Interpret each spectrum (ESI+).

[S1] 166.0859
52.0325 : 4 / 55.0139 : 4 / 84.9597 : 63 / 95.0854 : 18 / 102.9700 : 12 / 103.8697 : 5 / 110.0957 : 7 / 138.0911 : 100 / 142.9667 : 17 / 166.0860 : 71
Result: Ion formula C9H12NO2+; adduct and structure open. Observed at 95 s.
Peak assignments: 166.0860 precursor; 138.0911 C8H12NO+ loss of CO; 110.0957 C7H12N+ loss of C2O2; 95.0854 C7H11+ loss of C2HNO2

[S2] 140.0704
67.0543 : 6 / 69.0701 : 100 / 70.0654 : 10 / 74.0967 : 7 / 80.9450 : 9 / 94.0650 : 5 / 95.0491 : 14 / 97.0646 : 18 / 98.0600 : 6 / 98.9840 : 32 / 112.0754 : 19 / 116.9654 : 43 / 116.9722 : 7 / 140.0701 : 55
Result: Ion formula C7H10NO2+; adduct and structure open. Observed at 38 s.
Peak assignments: 140.0701 precursor; 112.0754 C6H10NO+ loss of CO; 98.0600 C5H8NO+ loss of C2H2O; 97.0646 C6H9O+ loss of HNCO; 95.0491 C6H7O+ loss of CH3NO; 94.0650 C6H8N+ loss of CH2O2; 70.0654 C4H8N+ loss of C3H2O2; 69.0701 C5H9+ loss of C2HNO2; 67.0543 C5H7+ loss of C2H3NO2

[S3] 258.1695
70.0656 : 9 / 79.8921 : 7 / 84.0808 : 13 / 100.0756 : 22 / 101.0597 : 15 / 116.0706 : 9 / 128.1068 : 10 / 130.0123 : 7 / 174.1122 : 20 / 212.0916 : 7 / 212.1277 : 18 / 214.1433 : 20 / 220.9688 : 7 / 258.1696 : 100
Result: Ion formula C13H24NO4+; adduct and structure open. Observed at 32 s.
Peak assignments: 258.1696 precursor; 214.1433 C11H20NO3+ loss of C2H4O; 212.1277 C11H18NO3+ loss of C2H6O; 174.1122 C8H16NO3+ loss of C5H8O; 128.1068 C7H14NO+; 116.0706 C5H10NO2+; 101.0597 C5H9O2+; 100.0756 C5H10NO+; 84.0808 C5H10N+; 70.0656 C4H8N+

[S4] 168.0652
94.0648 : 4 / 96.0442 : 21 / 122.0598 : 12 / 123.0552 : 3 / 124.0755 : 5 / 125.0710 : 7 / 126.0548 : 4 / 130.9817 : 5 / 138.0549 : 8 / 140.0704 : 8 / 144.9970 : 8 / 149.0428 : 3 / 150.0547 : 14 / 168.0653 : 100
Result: Ion formula C8H10NO3+; adduct and structure open. Observed at 24 s.
Peak assignments: 168.0653 precursor; 150.0547 C8H8NO2+ loss of H2O; 140.0704 C7H10NO2+ loss of CO; 138.0549 C7H8NO2+ loss of CH2O; 126.0548 C6H8NO2+ loss of C2H2O; 124.0755 C7H10NO+ loss of CO2; 122.0598 C7H8NO+ loss of CH2O2; 96.0442 C5H6NO+ loss of C3H4O2; 94.0648 C6H8N+ loss of C2H2O3

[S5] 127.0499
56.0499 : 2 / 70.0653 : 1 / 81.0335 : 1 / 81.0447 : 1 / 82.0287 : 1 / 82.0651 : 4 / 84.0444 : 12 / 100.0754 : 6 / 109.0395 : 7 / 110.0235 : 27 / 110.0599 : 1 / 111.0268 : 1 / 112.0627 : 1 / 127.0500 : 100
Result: Tentative: Thymine (C5H6N2O2, [M+H]+), Cc1cnc(O)nc1O, or a close isomer. Class: Diazines. Observed at 28 s.
Peak assignments: 127.0500 precursor; 110.0235 C5H4NO2+ loss of NH3; 109.0395 C5H5N2O+ loss of H2O; 84.0444 C4H6NO+ loss of HNCO; 82.0287 C4H4NO+ loss of CH3NO; 81.0447 C4H5N2+ loss of CH2O2; 56.0499 C3H6N+ loss of C2HNO2

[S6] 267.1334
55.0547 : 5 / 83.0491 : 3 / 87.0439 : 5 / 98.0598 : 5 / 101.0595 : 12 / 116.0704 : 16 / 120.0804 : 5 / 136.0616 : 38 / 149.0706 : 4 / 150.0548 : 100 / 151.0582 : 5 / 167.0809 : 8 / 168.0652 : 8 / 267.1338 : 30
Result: Ion formula C13H19N2O4+; adduct and structure open. Another ion of the same compound would help confirm this. Observed at 27 s.
Peak assignments: 267.1338 precursor; 168.0652 C8H10NO3+ loss of C5H9NO; 167.0809 C8H11N2O2+; 150.0548 C8H8NO2+; 120.0804 C8H10N+; 116.0704 C5H10NO2+; 101.0595 C5H9O2+; 98.0598 C5H8NO+; 87.0439 C4H7O2+; 55.0547 C4H7+

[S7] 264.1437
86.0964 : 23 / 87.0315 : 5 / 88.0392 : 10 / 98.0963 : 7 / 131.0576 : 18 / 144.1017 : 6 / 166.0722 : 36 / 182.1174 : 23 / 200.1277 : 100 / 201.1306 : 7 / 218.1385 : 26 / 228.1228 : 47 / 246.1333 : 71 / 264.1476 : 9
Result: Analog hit: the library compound | CC(C)CC(NC(C=O)C(O)C(O)C(O)CO)C(=O)O | [M+H]+ | delta -30.0106 | -CH2O. Ion C11H22NO6+, neutral C11H21NO6. Treat the relationship as a lead only. Observed at 23 s.
Peak assignments: 246.1333 C11H20NO5+ loss of H2O; 228.1228 C11H18NO4+ loss of 2 H2O; 218.1385 C10H20NO4+ loss of CH2O2; 200.1277 C10H18NO3+ loss of CH2O2 + H2O; 182.1174 C10H16NO2+ loss of CH6O4; 144.1017 C7H14NO2+; 98.0963 C6H12N+; 88.0392 C3H6NO2+; 86.0964 C5H12N+

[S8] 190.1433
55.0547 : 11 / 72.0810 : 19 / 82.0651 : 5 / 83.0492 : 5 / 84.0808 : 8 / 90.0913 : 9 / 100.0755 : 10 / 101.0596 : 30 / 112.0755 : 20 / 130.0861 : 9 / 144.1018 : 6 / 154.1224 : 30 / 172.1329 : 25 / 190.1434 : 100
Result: C9H20NO3+; most likely C9H19NO3 as [M+H]+. No structure assigned. Observed at 23 s.
Possible structures for C9H19NO3 [M+H]+ (probability): 0.08 CC(O)C(C)NCCCCC(=O)O (in silico); 0.07 5-(4-hydroxybutylamino)pentanoic acid, O=C(O)CCCCNCCCCO; 0.85 none of these
Peak assignments: 190.1434 precursor; 172.1329 C9H18NO2+ loss of H2O; 154.1224 C9H16NO+ loss of 2 H2O; 144.1018 C7H14NO2+ loss of C2H6O; 130.0861 C6H12NO2+ loss of C3H8O; 112.0755 C6H10NO+ loss of C3H10O2; 101.0596 C5H9O2+ loss of C4H11NO; 100.0755 C5H10NO+ loss of C4H10O2; 90.0913 C4H12NO+; 84.0808 C5H10N+; 83.0492 C5H7O+; 82.0651 C5H8N+; 72.0810 C4H10N+; 55.0547 C4H7+

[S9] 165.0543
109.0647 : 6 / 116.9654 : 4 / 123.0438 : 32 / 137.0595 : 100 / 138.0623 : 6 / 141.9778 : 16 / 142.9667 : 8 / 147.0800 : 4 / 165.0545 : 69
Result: Ion formula C9H9O3+; adduct and structure open. Observed at 62 s.
Peak assignments: 165.0545 precursor; 137.0595 C8H9O2+ loss of CO; 123.0438 C7H7O2+ loss of C2H2O; 109.0647 C7H9O+ loss of C2O2

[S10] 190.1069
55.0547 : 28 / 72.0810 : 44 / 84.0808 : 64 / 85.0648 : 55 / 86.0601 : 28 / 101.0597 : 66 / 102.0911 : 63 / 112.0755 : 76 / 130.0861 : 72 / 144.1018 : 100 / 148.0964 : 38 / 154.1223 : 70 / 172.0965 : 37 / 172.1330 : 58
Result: Ion formula C8H16NO4+; adduct and structure open. Class: Carboxylic acids and derivatives. Observed at 28 s.
Peak assignments: 172.0965 C8H14NO3+ loss of H2O; 148.0964 C6H14NO3+ loss of C2H2O; 144.1018 C7H14NO2+ loss of CH2O2; 130.0861 C6H12NO2+ loss of C2H4O2; 112.0755 C6H10NO+ loss of C2H6O3; 102.0911 C5H12NO+ loss of C3H4O3; 101.0597 C5H9O2+ loss of C3H7NO2; 86.0601 C4H8NO+; 85.0648 C5H9O+; 84.0808 C5H10N+; 72.0810 C4H10N+; 55.0547 C4H7+

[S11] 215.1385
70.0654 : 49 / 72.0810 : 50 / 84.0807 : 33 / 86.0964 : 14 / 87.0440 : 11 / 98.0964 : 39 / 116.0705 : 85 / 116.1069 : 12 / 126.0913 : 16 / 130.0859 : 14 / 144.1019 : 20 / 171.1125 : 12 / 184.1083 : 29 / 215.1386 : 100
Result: C10H19N2O3+; most likely C10H18N2O3 as [M+H]+. No structure assigned. Class: Carboxylic acids and derivatives. Observed at 26 s.
Peak assignments: 215.1386 precursor; 171.1125 C8H15N2O2+ loss of C2H4O; 144.1019 C7H14NO2+ loss of C3H5NO; 130.0859 C6H12NO2+ loss of C4H7NO; 126.0913 C7H12NO+ loss of C3H7NO2; 116.1069 C6H14NO+ loss of C4H5NO2; 116.0705 C5H10NO2+ loss of C5H9NO; 98.0964 C6H12N+; 87.0440 C4H7O2+; 86.0964 C5H12N+; 84.0807 C5H10N+; 72.0810 C4H10N+; 70.0654 C4H8N+

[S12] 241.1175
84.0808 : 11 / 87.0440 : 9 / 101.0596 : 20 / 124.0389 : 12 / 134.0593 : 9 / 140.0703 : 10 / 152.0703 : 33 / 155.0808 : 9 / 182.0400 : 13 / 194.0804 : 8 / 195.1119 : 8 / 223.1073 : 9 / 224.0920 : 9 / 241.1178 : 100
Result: Ion formula C11H17N2O4+; adduct and structure open. Observed at 25 s.
Peak assignments: 241.1178 precursor; 224.0920 C11H14NO4+ loss of NH3; 223.1073 C11H15N2O3+ loss of H2O; 195.1119 C10H15N2O2+ loss of CH2O2; 194.0804 C10H12NO3+ loss of CH5NO; 155.0808 C7H11N2O2+ loss of C4H6O2; 152.0703 C8H10NO2+ loss of C3H7NO2; 140.0703 C7H10NO2+; 134.0593 C8H8NO+; 124.0389 C6H6NO2+; 101.0596 C5H9O2+; 87.0440 C4H7O2+; 84.0808 C5H10N+

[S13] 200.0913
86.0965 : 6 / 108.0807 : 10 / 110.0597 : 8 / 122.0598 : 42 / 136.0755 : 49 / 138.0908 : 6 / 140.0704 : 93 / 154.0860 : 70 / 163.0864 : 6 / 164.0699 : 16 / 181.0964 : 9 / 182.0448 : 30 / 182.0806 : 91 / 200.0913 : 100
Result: Ion formula C9H14NO4+; adduct and structure open. Observed at 30 s.
Peak assignments: 200.0913 precursor; 182.0806 C9H12NO3+ loss of H2O; 164.0699 C9H10NO2+ loss of 2 H2O; 154.0860 C8H12NO2+ loss of CH2O2; 140.0704 C7H10NO2+ loss of C2H4O2; 138.0908 C8H12NO+ loss of CH2O3; 136.0755 C8H10NO+ loss of CH2O2 + H2O; 122.0598 C7H8NO+ loss of C2H6O3; 110.0597 C6H8NO+ loss of C3H6O3; 108.0807 C7H10N+ loss of C2H4O4; 86.0965 C5H12N+

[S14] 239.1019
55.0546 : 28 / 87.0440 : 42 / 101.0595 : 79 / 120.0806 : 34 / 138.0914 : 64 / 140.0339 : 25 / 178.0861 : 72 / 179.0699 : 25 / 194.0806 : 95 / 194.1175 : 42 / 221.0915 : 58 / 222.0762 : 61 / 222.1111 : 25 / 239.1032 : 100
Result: Ion formula C11H15N2O4+; adduct and structure open. Observed at 29 s.
Peak assignments: 239.1032 precursor; 222.0762 C11H12NO4+ loss of NH3; 221.0915 C11H13N2O3+ loss of H2O; 194.0806 C10H12NO3+ loss of CH3NO; 179.0699 C10H11O3+ loss of CH4N2O; 178.0861 C10H12NO2+ loss of CH3NO2; 140.0339 C6H6NO3+ loss of C5H9NO; 138.0914 C8H12NO+; 120.0806 C8H10N+; 101.0595 C5H9O2+; 87.0440 C4H7O2+; 55.0546 C4H7+

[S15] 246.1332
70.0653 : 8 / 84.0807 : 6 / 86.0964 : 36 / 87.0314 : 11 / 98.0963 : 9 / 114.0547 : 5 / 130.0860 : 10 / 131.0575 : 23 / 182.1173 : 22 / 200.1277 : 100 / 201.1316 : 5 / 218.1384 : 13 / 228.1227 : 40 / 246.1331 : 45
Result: Ion formula C11H20NO5+; adduct and structure open. Class: Carboxylic acids and derivatives. Observed at 23 s.
Peak assignments: 246.1331 precursor; 228.1227 C11H18NO4+ loss of H2O; 218.1384 C10H20NO4+ loss of CO; 200.1277 C10H18NO3+ loss of CH2O2; 182.1173 C10H16NO2+ loss of CH2O2 + H2O; 130.0860 C6H12NO2+; 114.0547 C5H8NO2+; 98.0963 C6H12N+; 86.0964 C5H12N+; 84.0807 C5H10N+; 70.0653 C4H8N+

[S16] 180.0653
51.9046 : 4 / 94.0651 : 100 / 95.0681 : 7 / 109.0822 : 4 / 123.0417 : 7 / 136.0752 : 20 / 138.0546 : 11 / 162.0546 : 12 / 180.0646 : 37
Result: Best structure, with high confidence: 4-Acetamidobenzoic acid, CC(=O)Nc1ccc(C(=O)O)cc1 (C9H9NO3, [M+H]+). Class: Benzene and substituted derivatives. Observed at 118 s.
Possible structures for C9H9NO3 [M+H]+ (probability): 0.91 4-Acetamidobenzoic acid, CC(=O)Nc1ccc(C(=O)O)cc1; 0.09 none of these
Peak assignments: 180.0646 precursor; 162.0546 C9H8NO2+ loss of H2O; 138.0546 C7H8NO2+ loss of C2H2O; 136.0752 C8H10NO+ loss of CO2; 94.0651 C6H8N+ loss of C3H2O3

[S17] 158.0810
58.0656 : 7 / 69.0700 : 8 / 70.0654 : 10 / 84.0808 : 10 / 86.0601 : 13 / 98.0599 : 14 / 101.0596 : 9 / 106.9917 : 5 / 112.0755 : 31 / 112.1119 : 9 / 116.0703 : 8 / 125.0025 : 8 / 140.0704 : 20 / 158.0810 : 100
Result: Ion formula C7H12NO3+; adduct and structure open. Observed at 26 s.
Peak assignments: 158.0810 precursor; 140.0704 C7H10NO2+ loss of H2O; 116.0703 C5H10NO2+ loss of C2H2O; 112.0755 C6H10NO+ loss of CH2O2; 101.0596 C5H9O2+ loss of C2H3NO; 98.0599 C5H8NO+ loss of C2H4O2; 86.0601 C4H8NO+ loss of C3H4O2; 84.0808 C5H10N+ loss of C2H2O3; 70.0654 C4H8N+ loss of C3H4O3; 69.0700 C5H9+ loss of C2H3NO3; 58.0656 C3H8N+

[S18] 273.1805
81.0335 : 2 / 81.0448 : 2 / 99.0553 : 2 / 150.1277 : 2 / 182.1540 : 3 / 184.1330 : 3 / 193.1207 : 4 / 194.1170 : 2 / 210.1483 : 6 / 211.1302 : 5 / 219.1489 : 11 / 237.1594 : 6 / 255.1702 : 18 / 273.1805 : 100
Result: C13H25N2O4+; most likely C13H24N2O4 as [M+H]+. No structure assigned. Observed at 142 s.
Peak assignments: 273.1805 precursor; 255.1702 C13H23N2O3+ loss of H2O; 237.1594 C13H21N2O2+ loss of 2 H2O; 219.1489 C13H19N2O+ loss of 3 H2O; 210.1483 C12H20NO2+ loss of CH5NO2; 194.1170 C11H16NO2+ loss of C2H9NO2; 184.1330 C10H18NO2+ loss of C3H7NO2; 182.1540 C11H20NO+ loss of C2H5NO3; 150.1277 C10H16N+; 99.0553 C4H7N2O+; 81.0448 C4H5N2+; 81.0335 C5H5O+

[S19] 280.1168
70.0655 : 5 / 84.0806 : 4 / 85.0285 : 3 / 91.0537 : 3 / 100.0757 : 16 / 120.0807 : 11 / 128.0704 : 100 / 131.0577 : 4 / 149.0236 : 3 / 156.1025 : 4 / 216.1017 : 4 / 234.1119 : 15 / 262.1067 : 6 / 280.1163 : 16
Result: Ion formula C14H18NO5+; adduct and structure open. Observed at 29 s.
Peak assignments: 280.1163 precursor; 262.1067 C14H16NO4+ loss of H2O; 234.1119 C13H16NO3+ loss of CH2O2; 216.1017 C13H14NO2+ loss of CH2O2 + H2O; 128.0704 C6H10NO2+; 120.0807 C8H10N+; 100.0757 C5H10NO+; 84.0806 C5H10N+; 70.0655 C4H8N+

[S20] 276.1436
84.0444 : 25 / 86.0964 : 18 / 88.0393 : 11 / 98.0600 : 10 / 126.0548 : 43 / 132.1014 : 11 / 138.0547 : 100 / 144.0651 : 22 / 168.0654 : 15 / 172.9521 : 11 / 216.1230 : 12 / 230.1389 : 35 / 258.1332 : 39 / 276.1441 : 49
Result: Ion formula C12H22NO6+; adduct and structure open. Class: Carboxylic acids and derivatives. Observed at 23 s.
Possible structures for C12H23NO7 [M+H-H2O]+ (probability): 0.25 CC(C)CC(NC(C=O)C(O)C(O)C(O)CO)C(=O)O; 0.06 CC(C)CC(NCC(=O)C(O)C(O)C(O)CO)C(=O)O; 0.69 none of these
Peak assignments: 276.1441 precursor; 258.1332 C12H20NO5+ loss of H2O; 230.1389 C11H20NO4+ loss of CH2O2; 216.1230 C10H18NO4+ loss of C2H4O2; 144.0651 C6H10NO3+; 138.0547 C7H8NO2+; 132.1014 C6H14NO2+; 126.0548 C6H8NO2+; 98.0600 C5H8NO+; 88.0393 C3H6NO2+; 86.0964 C5H12N+; 84.0444 C4H6NO+

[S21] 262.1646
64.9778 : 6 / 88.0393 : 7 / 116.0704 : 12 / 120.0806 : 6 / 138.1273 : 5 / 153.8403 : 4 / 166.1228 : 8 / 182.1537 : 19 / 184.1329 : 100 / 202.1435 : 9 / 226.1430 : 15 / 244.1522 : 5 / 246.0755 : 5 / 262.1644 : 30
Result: C12H24NO5+; most likely C12H23NO5 as [M+H]+. No structure assigned. Observed at 126 s.
Peak assignments: 262.1644 precursor; 226.1430 C12H20NO3+ loss of 2 H2O; 202.1435 C10H20NO3+ loss of C2H4O2; 184.1329 C10H18NO2+ loss of C2H6O3; 182.1537 C11H20NO+ loss of CH4O4; 166.1228 C10H16NO+ loss of C2H8O4; 138.1273 C9H16N+; 120.0806 C8H10N+; 116.0704 C5H10NO2+; 88.0393 C3H6NO2+

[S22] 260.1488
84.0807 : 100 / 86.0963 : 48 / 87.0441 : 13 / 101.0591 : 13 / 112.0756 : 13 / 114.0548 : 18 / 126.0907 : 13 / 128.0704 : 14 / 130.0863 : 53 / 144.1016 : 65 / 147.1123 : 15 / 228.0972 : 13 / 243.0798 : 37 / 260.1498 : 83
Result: C12H22NO5+; most likely C12H21NO5 as [M+H]+. No structure assigned. Class: Carboxylic acids and derivatives. Observed at 27 s.
Peak assignments: 260.1498 precursor; 144.1016 C7H14NO2+; 130.0863 C6H12NO2+; 128.0704 C6H10NO2+; 126.0907 C7H12NO+; 114.0548 C5H8NO2+; 112.0756 C6H10NO+; 101.0591 C5H9O2+; 87.0441 C4H7O2+; 86.0963 C5H12N+; 84.0807 C5H10N+

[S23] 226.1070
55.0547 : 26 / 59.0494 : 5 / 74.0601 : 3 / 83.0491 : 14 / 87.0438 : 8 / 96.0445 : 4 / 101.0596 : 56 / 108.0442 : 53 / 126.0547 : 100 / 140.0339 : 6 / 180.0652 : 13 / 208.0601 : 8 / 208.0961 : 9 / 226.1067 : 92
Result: C11H16NO4+; most likely C11H15NO4 as [M+H]+. No structure assigned. Observed at 23 s.
Possible structures for C11H15NO4 [M+H]+ (probability): 0.23 5-(3-hydroxy-2-methyl-4-oxo-1-pyridinyl)pentanoic acid, Cc1c(O)c(=O)ccn1CCCCC(=O)O; 0.77 none of these
Peak assignments: 226.1067 precursor; 208.0961 C11H14NO3+ loss of H2O; 180.0652 C9H10NO3+ loss of C2H6O; 140.0339 C6H6NO3+ loss of C5H10O; 126.0547 C6H8NO2+; 108.0442 C6H6NO+; 101.0596 C5H9O2+; 96.0445 C5H6NO+; 87.0438 C4H7O2+; 83.0491 C5H7O+; 59.0494 C3H7O+; 55.0547 C4H7+

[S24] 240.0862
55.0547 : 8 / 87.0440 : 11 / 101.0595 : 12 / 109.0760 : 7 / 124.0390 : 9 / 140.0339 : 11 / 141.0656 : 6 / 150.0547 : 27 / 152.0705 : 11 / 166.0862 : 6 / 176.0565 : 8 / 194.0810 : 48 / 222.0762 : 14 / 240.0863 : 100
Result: C11H14NO5+; most likely C11H13NO5 as [M+H]+. No structure assigned. Observed at 22 s.
Peak assignments: 240.0863 precursor; 222.0762 C11H12NO4+ loss of H2O; 194.0810 C10H12NO3+ loss of CH2O2; 166.0862 C9H12NO2+ loss of C2H2O3; 152.0705 C8H10NO2+ loss of C3H4O3; 150.0547 C8H8NO2+ loss of C3H6O3; 140.0339 C6H6NO3+; 124.0390 C6H6NO2+; 101.0595 C5H9O2+; 87.0440 C4H7O2+; 55.0547 C4H7+

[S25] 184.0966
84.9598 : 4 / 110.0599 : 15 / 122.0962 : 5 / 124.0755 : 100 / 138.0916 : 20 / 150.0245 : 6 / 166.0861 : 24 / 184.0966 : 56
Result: C9H14NO3+; most likely C9H13NO3 as [M+H]+. No structure assigned. Observed at 141 s.
Possible structures for C9H13NO3 [M+H]+ (probability): 0.07 CC1(C)OC(=O)C2C(=O)NCCC21; 0.04 O=C(O)CC12CCCN1C(=O)CC2 (in silico); 0.89 none of these
Peak assignments: 184.0966 precursor; 166.0861 C9H12NO2+ loss of H2O; 138.0916 C8H12NO+ loss of CH2O2; 124.0755 C7H10NO+ loss of C2H4O2; 122.0962 C8H12N+ loss of CH2O3; 110.0599 C6H8NO+ loss of C3H6O2

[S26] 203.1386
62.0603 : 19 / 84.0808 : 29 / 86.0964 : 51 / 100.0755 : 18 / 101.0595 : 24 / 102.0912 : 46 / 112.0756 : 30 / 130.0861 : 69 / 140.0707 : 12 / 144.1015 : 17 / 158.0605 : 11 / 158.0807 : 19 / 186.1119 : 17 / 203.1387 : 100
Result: Ion formula C9H19N2O3+; adduct and structure open. Observed at 25 s.
Peak assignments: 203.1387 precursor; 186.1119 C9H16NO3+ loss of NH3; 158.0807 C7H12NO3+ loss of C2H7N; 144.1015 C7H14NO2+ loss of C2H5NO; 140.0707 C7H10NO2+ loss of C2H9NO; 130.0861 C6H12NO2+ loss of C3H7NO; 112.0756 C6H10NO+ loss of C3H9NO2; 102.0912 C5H12NO+; 101.0595 C5H9O2+; 100.0755 C5H10NO+; 86.0964 C5H12N+; 84.0808 C5H10N+; 62.0603 C2H8NO+

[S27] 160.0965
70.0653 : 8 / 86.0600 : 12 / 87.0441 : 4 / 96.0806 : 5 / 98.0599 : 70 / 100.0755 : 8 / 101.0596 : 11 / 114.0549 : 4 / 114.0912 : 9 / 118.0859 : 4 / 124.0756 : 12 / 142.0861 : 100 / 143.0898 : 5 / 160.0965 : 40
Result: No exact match. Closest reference: N-methyldeoxynojirimycin, CN1CC(O)C(O)C(O)C1CO ([M+H]+ 178.1074), shifted by -18.0106 (-H2O). Ion formula C7H14NO3+. The scaffold is a hypothesis. Observed at 22 s.
Peak assignments: 160.0965 precursor; 142.0861 C7H12NO2+ loss of H2O; 124.0756 C7H10NO+ loss of 2 H2O; 114.0912 C6H12NO+ loss of CH2O2; 100.0755 C5H10NO+ loss of C2H4O2; 98.0599 C5H8NO+ loss of C2H6O2; 96.0806 C6H10N+ loss of CH2O2 + H2O; 86.0600 C4H8NO+ loss of C3H6O2; 70.0653 C4H8N+ loss of C3H6O3

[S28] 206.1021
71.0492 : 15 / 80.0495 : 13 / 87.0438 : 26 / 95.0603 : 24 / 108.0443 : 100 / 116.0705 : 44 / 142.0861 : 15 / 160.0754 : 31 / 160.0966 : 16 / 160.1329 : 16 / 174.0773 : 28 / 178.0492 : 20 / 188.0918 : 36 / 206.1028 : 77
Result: C8H16NO5+; most likely C8H15NO5 as [M+H]+. No structure assigned. Observed at 26 s.
Peak assignments: 206.1028 precursor; 188.0918 C8H14NO4+ loss of H2O; 160.0966 C7H14NO3+ loss of CH2O2; 142.0861 C7H12NO2+ loss of CH2O2 + H2O; 116.0705 C5H10NO2+ loss of C3H6O3; 108.0443 C6H6NO+ loss of C2H10O4; 87.0438 C4H7O2+; 80.0495 C5H6N+; 71.0492 C4H7O+

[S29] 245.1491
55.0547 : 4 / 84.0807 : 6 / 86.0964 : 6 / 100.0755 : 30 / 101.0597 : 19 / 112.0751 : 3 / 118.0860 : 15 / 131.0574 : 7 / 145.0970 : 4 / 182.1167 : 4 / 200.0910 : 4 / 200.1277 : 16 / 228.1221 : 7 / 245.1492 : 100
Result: Ion formula C11H21N2O4+; adduct and structure open. Class: Carboxylic acids and derivatives. Observed at 30 s.
Peak assignments: 245.1492 precursor; 228.1221 C11H18NO4+ loss of NH3; 200.1277 C10H18NO3+ loss of CH3NO; 200.0910 C9H14NO4+ loss of C2H7N; 182.1167 C10H16NO2+ loss of CH5NO2; 145.0970 C6H13N2O2+; 118.0860 C5H12NO2+; 112.0751 C6H10NO+; 101.0597 C5H9O2+; 100.0755 C5H10NO+; 86.0964 C5H12N+; 84.0807 C5H10N+; 55.0547 C4H7+

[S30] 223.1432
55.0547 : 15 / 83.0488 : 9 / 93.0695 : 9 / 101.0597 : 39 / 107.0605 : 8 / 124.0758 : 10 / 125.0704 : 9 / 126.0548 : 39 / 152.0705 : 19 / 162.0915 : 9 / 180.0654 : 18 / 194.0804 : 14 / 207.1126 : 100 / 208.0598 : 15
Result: Ion formula C12H19N2O2+; adduct and structure open. Observed at 35 s.
Peak assignments: 207.1126 C11H15N2O2+ loss of CH4; 162.0915 C10H12NO+ loss of C2H7NO; 152.0705 C8H10NO2+ loss of C4H9N; 126.0548 C6H8NO2+ loss of C6H11N; 125.0704 C6H9N2O+ loss of C6H10O; 124.0758 C7H10NO+ loss of C5H9NO; 107.0605 C6H7N2+; 101.0597 C5H9O2+; 93.0695 C7H9+; 83.0488 C5H7O+; 55.0547 C4H7+

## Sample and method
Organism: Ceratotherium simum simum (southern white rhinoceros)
Mass spectrometer: Q Exactive
Study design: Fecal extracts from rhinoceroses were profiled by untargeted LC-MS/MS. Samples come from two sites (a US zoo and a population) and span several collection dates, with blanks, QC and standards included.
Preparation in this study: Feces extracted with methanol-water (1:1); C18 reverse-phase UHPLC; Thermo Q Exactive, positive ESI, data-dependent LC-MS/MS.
Health: healthy
Sex: female
Material: feces
Method: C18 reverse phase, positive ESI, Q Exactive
Setting: zoo
Latitude and longitude as deposited: 32.88 N, 117.23 W
Extract: methanol-water (1:1)
Project: SD Zoo - Rhino fecal samples 2019
